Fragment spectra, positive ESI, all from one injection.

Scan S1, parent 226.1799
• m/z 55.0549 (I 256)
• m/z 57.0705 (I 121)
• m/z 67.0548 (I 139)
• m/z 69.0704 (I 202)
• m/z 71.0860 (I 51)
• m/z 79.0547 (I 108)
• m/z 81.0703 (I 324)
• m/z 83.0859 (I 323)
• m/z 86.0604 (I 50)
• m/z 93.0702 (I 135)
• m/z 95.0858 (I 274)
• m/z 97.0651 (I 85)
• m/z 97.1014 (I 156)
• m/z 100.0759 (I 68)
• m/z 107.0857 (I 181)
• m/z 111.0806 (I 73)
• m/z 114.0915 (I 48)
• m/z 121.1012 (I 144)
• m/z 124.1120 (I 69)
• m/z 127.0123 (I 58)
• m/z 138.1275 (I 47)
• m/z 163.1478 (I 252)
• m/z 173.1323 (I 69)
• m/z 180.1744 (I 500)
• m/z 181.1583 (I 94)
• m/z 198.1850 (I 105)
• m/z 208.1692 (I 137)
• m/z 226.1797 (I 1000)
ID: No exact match. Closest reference: FA 13:1;O2 ([M+H-H2O]+ 227.1642), shifted by -0.9840 (+HN -O). Ion formula C13H24NO2+. Suggests O replaced by NH (such as acid to amide). The formula is firmer than the structure. Retention 150 s.
Assigned peaks: 226.1797 = C13H24NO2+ (precursor); 181.1583 = C12H21O+ (CH3NO lost); 180.1744 = C12H22N+ (CH2O2 lost); 163.1478 = C12H19+ (CH5NO2 lost); 138.1275 = C9H16N+ (C4H8O2 lost); 124.1120 = C8H14N+; 121.1012 = C9H13+; 114.0915 = C6H12NO+; 111.0806 = C7H11O+; 107.0857 = C8H11+; 100.0759 = C5H10NO+; 97.1014 = C7H13+; 97.0651 = C6H9O+; 95.0858 = C7H11+; 93.0702 = C7H9+; 83.0859 = C6H11+; 81.0703 = C6H9+; 79.0547 = C6H7+; 71.0860 = C5H11+; 69.0704 = C5H9+; 67.0548 = C5H7+; 57.0705 = C4H9+; 55.0549 = C4H7+

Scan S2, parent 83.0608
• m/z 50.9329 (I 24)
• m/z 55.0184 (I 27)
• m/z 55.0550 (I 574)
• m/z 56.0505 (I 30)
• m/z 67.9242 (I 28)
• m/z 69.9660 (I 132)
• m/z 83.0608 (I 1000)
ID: Not annotated. Retention 148 s.

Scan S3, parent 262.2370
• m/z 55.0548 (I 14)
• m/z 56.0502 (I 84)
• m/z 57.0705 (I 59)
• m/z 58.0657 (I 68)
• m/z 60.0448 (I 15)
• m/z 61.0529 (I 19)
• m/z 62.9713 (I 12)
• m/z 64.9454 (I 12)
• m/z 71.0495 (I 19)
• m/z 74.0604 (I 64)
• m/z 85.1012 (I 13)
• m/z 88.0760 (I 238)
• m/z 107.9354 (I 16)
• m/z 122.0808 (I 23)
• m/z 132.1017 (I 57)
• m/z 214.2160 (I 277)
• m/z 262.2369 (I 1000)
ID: Ion formula C14H32NO3+; adduct and structure open. Confidence 0.98. Retention 151 s.
Assigned peaks: 262.2369 = C14H32NO3+ (precursor); 214.2160 = C13H28NO+ (CH4O2 lost); 132.1017 = C6H14NO2+; 122.0808 = C4H12NO3+; 88.0760 = C4H10NO+; 85.1012 = C6H13+; 74.0604 = C3H8NO+; 71.0495 = C4H7O+; 60.0448 = C2H6NO+; 58.0657 = C3H8N+; 57.0705 = C4H9+; 56.0502 = C3H6N+; 55.0548 = C4H7+

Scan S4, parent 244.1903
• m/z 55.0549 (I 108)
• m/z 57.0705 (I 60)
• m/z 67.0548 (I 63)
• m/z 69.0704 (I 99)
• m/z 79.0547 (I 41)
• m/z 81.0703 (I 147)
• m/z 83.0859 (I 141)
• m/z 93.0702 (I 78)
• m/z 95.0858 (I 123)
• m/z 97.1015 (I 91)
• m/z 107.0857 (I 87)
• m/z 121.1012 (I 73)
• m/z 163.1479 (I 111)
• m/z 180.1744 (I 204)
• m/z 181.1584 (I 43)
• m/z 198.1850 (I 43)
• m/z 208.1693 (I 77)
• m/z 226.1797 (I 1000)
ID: Ion C13H26NO3+, likely [M+H]+ of C13H25NO3; structure open. Likely class: Fatty Acyls. Confidence 0.98. Retention 150 s.
Structure candidates for C13H25NO3 [M+H]+, most likely first: 13-amino-13-oxotridecanoic acid, NC(=O)CCCCCCCCCCCC(=O)O (in silico): 0.21; not listed: 0.79
Assigned peaks: 226.1797 = C13H24NO2+ (H2O lost); 208.1693 = C13H22NO+ (2 H2O lost); 198.1850 = C12H24NO+ (CH2O2 lost); 181.1584 = C12H21O+ (CH5NO2 lost); 180.1744 = C12H22N+ (CH2O2 + H2O lost); 163.1479 = C12H19+ (CH7NO3 lost); 121.1012 = C9H13+; 107.0857 = C8H11+; 97.1015 = C7H13+; 95.0858 = C7H11+; 93.0702 = C7H9+; 83.0859 = C6H11+; 81.0703 = C6H9+; 79.0547 = C6H7+; 69.0704 = C5H9+; 67.0548 = C5H7+; 57.0705 = C4H9+; 55.0549 = C4H7+

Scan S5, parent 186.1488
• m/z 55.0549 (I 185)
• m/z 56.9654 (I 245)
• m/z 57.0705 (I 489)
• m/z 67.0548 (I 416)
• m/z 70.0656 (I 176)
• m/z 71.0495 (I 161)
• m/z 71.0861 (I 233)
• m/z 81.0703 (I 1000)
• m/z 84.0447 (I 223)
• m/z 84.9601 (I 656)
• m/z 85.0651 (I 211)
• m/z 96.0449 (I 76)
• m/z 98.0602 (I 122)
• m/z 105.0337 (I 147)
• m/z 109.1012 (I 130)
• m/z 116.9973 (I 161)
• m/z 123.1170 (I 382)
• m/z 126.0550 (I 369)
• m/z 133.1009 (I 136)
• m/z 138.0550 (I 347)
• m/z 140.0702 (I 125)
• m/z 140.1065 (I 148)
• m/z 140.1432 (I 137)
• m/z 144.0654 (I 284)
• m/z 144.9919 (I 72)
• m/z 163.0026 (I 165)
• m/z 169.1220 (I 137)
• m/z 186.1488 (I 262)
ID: Ion formula C10H20NO2+; adduct and structure open. Confidence 0.99. Retention 141 s.
Assigned peaks: 186.1488 = C10H20NO2+ (precursor); 169.1220 = C10H17O2+ (NH3 lost); 140.1432 = C9H18N+ (CH2O2 lost); 140.1065 = C8H14NO+ (C2H6O lost); 133.1009 = C10H13+ (2 H2O + NH3 lost); 123.1170 = C9H15+ (CH5NO2 lost); 109.1012 = C8H13+ (C2H7NO2 lost); 98.0602 = C5H8NO+ (C5H12O lost); 96.0449 = C5H6NO+ (C5H14O lost); 85.0651 = C5H9O+; 84.0447 = C4H6NO+; 81.0703 = C6H9+; 71.0861 = C5H11+; 71.0495 = C4H7O+; 70.0656 = C4H8N+; 67.0548 = C5H7+; 57.0705 = C4H9+; 55.0549 = C4H7+

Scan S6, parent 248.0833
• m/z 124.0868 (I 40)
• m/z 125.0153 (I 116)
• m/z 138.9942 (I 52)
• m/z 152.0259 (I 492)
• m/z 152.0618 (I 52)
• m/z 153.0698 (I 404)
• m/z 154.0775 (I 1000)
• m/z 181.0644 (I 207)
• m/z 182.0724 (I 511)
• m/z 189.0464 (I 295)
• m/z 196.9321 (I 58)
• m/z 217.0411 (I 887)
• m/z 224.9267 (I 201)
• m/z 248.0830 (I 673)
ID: Ion C14H15ClNO+, likely [M+H]+ of C14H14ClNO; structure open. Likely class: Benzene and substituted derivatives. Confidence 0.83. Retention 133 s.
Assigned peaks: 248.0830 = C14H15ClNO+ (precursor); 217.0411 = C13H10ClO+ (CH5N lost); 189.0464 = C12H10Cl+ (C2H5NO lost); 182.0724 = C10H13ClN+ (C4H2O lost); 154.0775 = C12H10+•; 153.0698 = C12H9+ (C2H6ClNO lost); 152.0259 = C8H7ClN+ (C6H8O lost); 138.9942 = C7H4ClO+; 125.0153 = C7H6Cl+

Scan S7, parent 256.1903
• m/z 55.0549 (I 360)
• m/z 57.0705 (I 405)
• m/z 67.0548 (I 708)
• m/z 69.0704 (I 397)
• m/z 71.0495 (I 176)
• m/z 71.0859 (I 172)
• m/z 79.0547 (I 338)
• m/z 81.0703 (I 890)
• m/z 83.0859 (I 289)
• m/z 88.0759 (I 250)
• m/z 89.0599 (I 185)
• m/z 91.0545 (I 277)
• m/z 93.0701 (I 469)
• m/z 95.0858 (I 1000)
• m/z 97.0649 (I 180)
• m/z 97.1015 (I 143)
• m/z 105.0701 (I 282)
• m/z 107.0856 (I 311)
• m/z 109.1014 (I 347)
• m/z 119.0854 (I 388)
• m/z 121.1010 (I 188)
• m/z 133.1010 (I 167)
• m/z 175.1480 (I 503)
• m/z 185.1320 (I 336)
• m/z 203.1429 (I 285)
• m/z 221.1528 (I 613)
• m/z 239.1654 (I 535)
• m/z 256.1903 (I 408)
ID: Ion formula C14H26NO3+; adduct and structure open. Confidence 1.00. Retention 146 s.
Assigned peaks: 256.1903 = C14H26NO3+ (precursor); 239.1654 = C14H23O3+ (NH3 lost); 203.1429 = C14H19O+ (2 H2O + NH3 lost); 185.1320 = C14H17+ (H9NO3 lost); 175.1480 = C13H19+ (CH7NO3 lost); 133.1010 = C10H13+; 121.1010 = C9H13+; 119.0854 = C9H11+; 109.1014 = C8H13+; 107.0856 = C8H11+; 105.0701 = C8H9+; 97.1015 = C7H13+; 97.0649 = C6H9O+; 95.0858 = C7H11+; 93.0701 = C7H9+; 91.0545 = C7H7+; 83.0859 = C6H11+; 81.0703 = C6H9+; 79.0547 = C6H7+; 71.0859 = C5H11+; 71.0495 = C4H7O+; 69.0704 = C5H9+; 67.0548 = C5H7+; 57.0705 = C4H9+; 55.0549 = C4H7+

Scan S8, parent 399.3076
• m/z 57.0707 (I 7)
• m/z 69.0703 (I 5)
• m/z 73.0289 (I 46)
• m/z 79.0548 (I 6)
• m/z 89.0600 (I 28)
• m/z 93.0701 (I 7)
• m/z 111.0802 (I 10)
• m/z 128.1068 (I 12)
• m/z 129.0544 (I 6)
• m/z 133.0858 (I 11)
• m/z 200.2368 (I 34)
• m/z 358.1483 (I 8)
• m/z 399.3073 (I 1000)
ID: Ion C21H44NaO5+, likely [M+Na]+ of C21H44O5; structure open. Likely class: Organooxygen compounds. Another ion of the same compound would help confirm this. Confidence 0.92. Retention 146 s.
Assigned peaks: 399.3073 = C21H44NaO5+ (precursor); 129.0544 = C6H9O3+; 111.0802 = C7H11O+; 93.0701 = C7H9+; 79.0548 = C6H7+; 73.0289 = C3H5O2+; 69.0703 = C5H9+; 57.0707 = C4H9+

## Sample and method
MS platform: q-exactive plus
Run type: blank
Title: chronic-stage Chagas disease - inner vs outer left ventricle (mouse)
